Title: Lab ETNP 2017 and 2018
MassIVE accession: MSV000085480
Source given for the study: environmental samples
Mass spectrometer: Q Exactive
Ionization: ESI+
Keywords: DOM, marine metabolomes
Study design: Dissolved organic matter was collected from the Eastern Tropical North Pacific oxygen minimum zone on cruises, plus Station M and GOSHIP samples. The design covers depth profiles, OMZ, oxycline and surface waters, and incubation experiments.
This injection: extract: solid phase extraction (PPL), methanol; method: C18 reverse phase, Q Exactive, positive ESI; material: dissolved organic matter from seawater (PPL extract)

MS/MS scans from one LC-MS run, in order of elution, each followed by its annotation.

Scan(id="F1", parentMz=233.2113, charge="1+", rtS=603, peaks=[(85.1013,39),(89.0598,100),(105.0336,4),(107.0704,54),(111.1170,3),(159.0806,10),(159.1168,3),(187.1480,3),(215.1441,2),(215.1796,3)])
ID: Likely formula C13H28O3 ([M+H]+, ion C13H29O3+). (p = 0.99).
Chance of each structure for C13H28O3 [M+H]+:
  2-(2-nonoxyethoxy)ethanol, CCCCCCCCCOCCOCCO 27%
  2-[2-(7-methyloctoxy)ethoxy]ethanol, CC(C)CCCCCCOCCOCCO 10%
  something else 63%
Annotated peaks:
  85.1013 C6H13+
  107.0704 C4H11O3+

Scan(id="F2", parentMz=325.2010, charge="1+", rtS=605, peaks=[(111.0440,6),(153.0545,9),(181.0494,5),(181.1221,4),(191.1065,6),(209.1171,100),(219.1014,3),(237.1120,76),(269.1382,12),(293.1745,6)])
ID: Tentative composition C18H29O5+. (p = 0.84).
Annotated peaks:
  111.0440 C6H7O2+
  153.0545 C8H9O3+
  181.0494 C9H9O4+
  181.1221 C11H17O2+
  191.1065 C12H15O2+
  209.1171 C12H17O3+
  237.1120 C13H17O4+ (C5H12O lost)
  269.1382 C14H21O5+ (C4H8 lost)
  293.1745 C17H25O4+ (CH4O lost)

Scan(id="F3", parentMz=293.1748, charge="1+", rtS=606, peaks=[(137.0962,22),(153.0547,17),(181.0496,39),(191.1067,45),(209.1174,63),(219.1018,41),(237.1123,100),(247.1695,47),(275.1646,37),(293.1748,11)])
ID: Composition C17H25O4+; not identified further. (p = 1.00).
Annotated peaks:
  137.0962 C9H13O+
  153.0547 C8H9O3+
  181.0496 C9H9O4+
  191.1067 C12H15O2+
  209.1174 C12H17O3+ (C5H8O lost)
  219.1018 C13H15O3+ (C4H10O lost)
  237.1123 C13H17O4+ (C4H8 lost)
  247.1695 C16H23O2+ (CH2O2 lost)
  275.1646 C17H23O3+ (H2O lost)
  293.1748 C17H25O4+ precursor

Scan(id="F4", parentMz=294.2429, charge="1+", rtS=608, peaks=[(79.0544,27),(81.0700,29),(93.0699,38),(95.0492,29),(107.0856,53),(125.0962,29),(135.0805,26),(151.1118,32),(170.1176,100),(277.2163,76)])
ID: Composition C18H32NO2+; not identified further. (p = 0.93).
Annotated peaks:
  79.0544 C6H7+
  81.0700 C6H9+
  93.0699 C7H9+
  95.0492 C6H7O+
  107.0856 C8H11+
  125.0962 C8H13O+
  135.0805 C9H11O+
  151.1118 C10H15O+
  170.1176 C9H16NO2+
  277.2163 C18H29O2+ (NH3 lost)

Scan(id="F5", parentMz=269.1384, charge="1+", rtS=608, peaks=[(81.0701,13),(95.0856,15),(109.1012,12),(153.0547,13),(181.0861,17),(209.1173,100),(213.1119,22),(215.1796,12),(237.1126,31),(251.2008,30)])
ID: Likely formula C14H20O5 ([M+H]+, ion C14H21O5+). (p = 0.95).
Annotated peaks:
  81.0701 C6H9+
  95.0856 C7H11+
  109.1012 C8H13+
  153.0547 C8H9O3+
  181.0861 C10H13O3+ (C4H8O2 lost)
  209.1173 C12H17O3+ (C2H4O2 lost)
  213.1119 C11H17O4+ (C3H4O lost)
  237.1126 C13H17O4+ (CH4O lost)

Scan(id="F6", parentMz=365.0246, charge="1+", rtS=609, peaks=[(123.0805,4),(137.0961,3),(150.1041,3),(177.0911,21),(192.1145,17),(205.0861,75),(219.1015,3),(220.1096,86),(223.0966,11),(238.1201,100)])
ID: Not annotated.

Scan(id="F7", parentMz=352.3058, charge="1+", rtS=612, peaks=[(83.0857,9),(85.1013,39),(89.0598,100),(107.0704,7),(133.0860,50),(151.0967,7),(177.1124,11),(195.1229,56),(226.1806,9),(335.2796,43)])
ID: Likely formula C18H38O5 ([M+NH4]+, ion C18H42NO5+). (p = 0.99).
Chance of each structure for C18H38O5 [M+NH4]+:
  2-[2-[2-(2-decoxyethoxy)ethoxy]ethoxy]ethanol, CCCCCCCCCCOCCOCCOCCOCCO 37%
  2-[2-[2-[2-(8-methylnonoxy)ethoxy]ethoxy]ethoxy]ethanol, CC(C)CCCCCCCOCCOCCOCCOCCO 5%
  something else 58%
Annotated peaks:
  83.0857 C6H11+
  85.1013 C6H13+
  107.0704 C4H11O3+
  151.0967 C6H15O4+
  195.1229 C8H19O5+
  335.2796 C18H39O5+ (NH3 lost)

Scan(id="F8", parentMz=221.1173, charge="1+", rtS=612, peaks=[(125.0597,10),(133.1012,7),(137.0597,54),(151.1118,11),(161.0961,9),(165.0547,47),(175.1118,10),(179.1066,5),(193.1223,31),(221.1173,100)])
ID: Composition C13H17O3+; not identified further. (p = 1.00).
Annotated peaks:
  125.0597 C7H9O2+ (C6H8O lost)
  133.1012 C10H13+ (C3H4O3 lost)
  137.0597 C8H9O2+ (C5H8O lost)
  151.1118 C10H15O+ (C3H2O2 lost)
  161.0961 C11H13O+ (C2H4O2 lost)
  165.0547 C9H9O3+ (C4H8 lost)
  175.1118 C12H15O+ (CH2O2 lost)
  179.1066 C11H15O2+ (C2H2O lost)
  193.1223 C12H17O2+ (CO lost)
  221.1173 C13H17O3+ precursor

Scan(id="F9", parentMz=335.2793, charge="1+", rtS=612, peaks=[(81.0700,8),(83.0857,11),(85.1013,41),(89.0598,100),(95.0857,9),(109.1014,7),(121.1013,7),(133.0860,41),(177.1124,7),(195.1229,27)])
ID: Likely formula C18H38O5 ([M+H]+, ion C18H39O5+). (p = 0.96).
Chance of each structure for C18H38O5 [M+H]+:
  2-[2-[2-(2-decoxyethoxy)ethoxy]ethoxy]ethanol, CCCCCCCCCCOCCOCCOCCOCCO 30%
  2-[2-[2-[2-(3-methylnonoxy)ethoxy]ethoxy]ethoxy]ethanol, CCCCCCC(C)CCOCCOCCOCCOCCO 7%
  2-[2-[2-[2-(8-methylnonoxy)ethoxy]ethoxy]ethoxy]ethanol, CC(C)CCCCCCCOCCOCCOCCOCCO 6%
  2-[2-[2-[2-(7-methylnonoxy)ethoxy]ethoxy]ethoxy]ethanol, CCC(C)CCCCCCOCCOCCOCCOCCO 3%
  something else 54%
Annotated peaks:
  81.0700 C6H9+
  83.0857 C6H11+
  85.1013 C6H13+
  95.0857 C7H11+
  109.1014 C8H13+
  121.1013 C9H13+
  195.1229 C8H19O5+

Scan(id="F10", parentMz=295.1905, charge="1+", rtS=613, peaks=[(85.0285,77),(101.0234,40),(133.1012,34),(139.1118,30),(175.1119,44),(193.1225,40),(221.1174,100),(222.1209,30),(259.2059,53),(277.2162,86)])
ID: Composition C17H27O4+; not identified further. (p = 0.94).
Annotated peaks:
  85.0285 C4H5O2+
  101.0234 C4H5O3+
  133.1012 C10H13+
  139.1118 C9H15O+
  175.1119 C12H15O+
  193.1225 C12H17O2+
  221.1174 C13H17O3+ (C4H10O lost)

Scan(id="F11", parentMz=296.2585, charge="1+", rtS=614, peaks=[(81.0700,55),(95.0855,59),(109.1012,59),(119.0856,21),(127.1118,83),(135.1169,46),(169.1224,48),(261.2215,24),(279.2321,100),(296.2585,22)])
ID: Composition C18H34NO2+; not identified further. Likely class: Fatty Acyls. (p = 1.00).
Annotated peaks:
  81.0700 C6H9+
  95.0855 C7H11+
  109.1012 C8H13+
  119.0856 C9H11+
  127.1118 C8H15O+
  135.1169 C10H15+
  169.1224 C10H17O2+
  261.2215 C18H29O+ (H2O + NH3 lost)
  279.2321 C18H31O2+ (NH3 lost)
  296.2585 C18H34NO2+ precursor

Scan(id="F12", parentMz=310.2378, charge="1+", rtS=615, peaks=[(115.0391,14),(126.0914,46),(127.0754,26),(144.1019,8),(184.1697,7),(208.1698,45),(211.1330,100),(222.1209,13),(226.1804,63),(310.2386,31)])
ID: Likely formula C18H31NO3 ([M+H]+, ion C18H32NO3+). (p = 0.94).
Annotated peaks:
  115.0391 C5H7O3+
  126.0914 C7H12NO+
  127.0754 C7H11O2+
  144.1019 C7H14NO2+
  184.1697 C11H22NO+
  208.1698 C13H22NO+
  211.1330 C12H19O3+ (C6H13N lost)
  226.1804 C13H24NO2+ (C5H8O lost)
  310.2386 C18H32NO3+ precursor

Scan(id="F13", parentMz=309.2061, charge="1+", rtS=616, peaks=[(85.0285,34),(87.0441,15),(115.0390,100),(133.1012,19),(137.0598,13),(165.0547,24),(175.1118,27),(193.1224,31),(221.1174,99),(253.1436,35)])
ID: Likely formula C18H28O4 ([M+H]+, ion C18H29O4+). (p = 0.82).
Annotated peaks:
  85.0285 C4H5O2+
  87.0441 C4H7O2+
  115.0390 C5H7O3+
  133.1012 C10H13+
  137.0598 C8H9O2+
  165.0547 C9H9O3+
  175.1118 C12H15O+
  193.1224 C12H17O2+
  221.1174 C13H17O3+ (C5H12O lost)
  253.1436 C14H21O4+ (C4H8 lost)

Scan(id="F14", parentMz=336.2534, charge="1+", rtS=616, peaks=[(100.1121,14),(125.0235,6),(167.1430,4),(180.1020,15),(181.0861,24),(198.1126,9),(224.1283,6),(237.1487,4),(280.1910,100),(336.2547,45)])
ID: Composition C20H34NO3+; not identified further. (p = 1.00).
Annotated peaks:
  100.1121 C6H14N+
  125.0235 C6H5O3+
  167.1430 C11H19O+
  180.1020 C10H14NO2+
  181.0861 C10H13O3+
  198.1126 C10H16NO3+
  224.1283 C12H18NO3+
  280.1910 C16H26NO3+ (C4H8 lost)
  336.2547 C20H34NO3+ precursor

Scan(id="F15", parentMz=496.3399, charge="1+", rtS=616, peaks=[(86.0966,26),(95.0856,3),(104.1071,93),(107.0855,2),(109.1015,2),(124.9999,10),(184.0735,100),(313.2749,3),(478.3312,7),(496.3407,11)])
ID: Lipid: LPC 16:0 (C24H50NO7P, [M+H]+). Branching and the place of the chain on the backbone are not determined.
Annotated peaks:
  86.0966 C5H12N+
  104.1071 C5H14NO+
  124.9999 C2H6O4P+
  184.0735 C5H15NO4P+
  478.3312 C24H49NO6P+ (H2O lost)
  496.3407 C24H51NO7P+ precursor

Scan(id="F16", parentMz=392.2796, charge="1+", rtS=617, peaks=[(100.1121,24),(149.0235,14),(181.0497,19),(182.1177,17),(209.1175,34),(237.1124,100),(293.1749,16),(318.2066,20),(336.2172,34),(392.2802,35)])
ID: Composition C23H38NO4+; not identified further. (p = 0.96).
Annotated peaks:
  100.1121 C6H14N+
  149.0235 C8H5O3+
  181.0497 C9H9O4+
  182.1177 C10H16NO2+
  209.1175 C12H17O3+
  237.1124 C13H17O4+
  293.1749 C17H25O4+ (C6H13N lost)
  318.2066 C19H28NO3+ (C4H10O lost)
  336.2172 C19H30NO4+ (C4H8 lost)
  392.2802 C23H38NO4+ precursor

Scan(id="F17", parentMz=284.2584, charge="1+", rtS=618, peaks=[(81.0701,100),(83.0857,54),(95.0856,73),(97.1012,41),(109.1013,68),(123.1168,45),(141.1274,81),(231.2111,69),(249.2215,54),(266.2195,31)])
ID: Composition C17H34NO2+; not identified further. (p = 1.00).
Annotated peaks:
  81.0701 C6H9+
  83.0857 C6H11+
  95.0856 C7H11+
  97.1012 C7H13+
  109.1013 C8H13+
  123.1168 C9H15+
  141.1274 C9H17O+
  231.2111 C17H27+ (2 H2O + NH3 lost)
  249.2215 C17H29O+ (H2O + NH3 lost)

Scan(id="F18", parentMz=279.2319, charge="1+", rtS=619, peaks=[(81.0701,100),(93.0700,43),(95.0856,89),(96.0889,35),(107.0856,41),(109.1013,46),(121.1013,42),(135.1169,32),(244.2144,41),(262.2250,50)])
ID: Composition C18H31O2+; not identified further. (p = 1.00).
Annotated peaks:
  81.0701 C6H9+
  93.0700 C7H9+
  95.0856 C7H11+
  107.0856 C8H11+
  109.1013 C8H13+
  121.1013 C9H13+
  135.1169 C10H15+

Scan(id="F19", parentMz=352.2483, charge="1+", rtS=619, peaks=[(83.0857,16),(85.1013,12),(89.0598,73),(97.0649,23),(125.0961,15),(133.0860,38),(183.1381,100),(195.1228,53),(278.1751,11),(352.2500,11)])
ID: Likely formula C20H33NO4 ([M+H]+, ion C20H34NO4+). (p = 0.95).
Annotated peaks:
  83.0857 C6H11+
  85.1013 C6H13+
  97.0649 C6H9O+
  125.0961 C8H13O+
  183.1381 C11H19O2+
  278.1751 C16H24NO3+ (C4H10O lost)
  352.2500 C20H34NO4+ precursor

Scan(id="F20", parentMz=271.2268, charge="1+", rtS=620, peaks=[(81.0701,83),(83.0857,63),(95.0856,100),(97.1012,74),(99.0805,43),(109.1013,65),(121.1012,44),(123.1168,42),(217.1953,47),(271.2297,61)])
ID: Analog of 12-Hydroxy lauric acid (O=C(O)CCCCCCCCCCCO); mass difference +54.0470, +C4H6. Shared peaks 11, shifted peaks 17. Likely C16H30O3, observed as [M+H]+. The scaffold is a hypothesis.
Annotated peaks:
  81.0701 C6H9+
  83.0857 C6H11+
  95.0856 C7H11+
  97.1012 C7H13+
  99.0805 C6H11O+
  109.1013 C8H13+
  121.1012 C9H13+
  123.1168 C9H15+
  217.1953 C16H25+ (3 H2O lost)
  271.2297 C16H31O3+ precursor
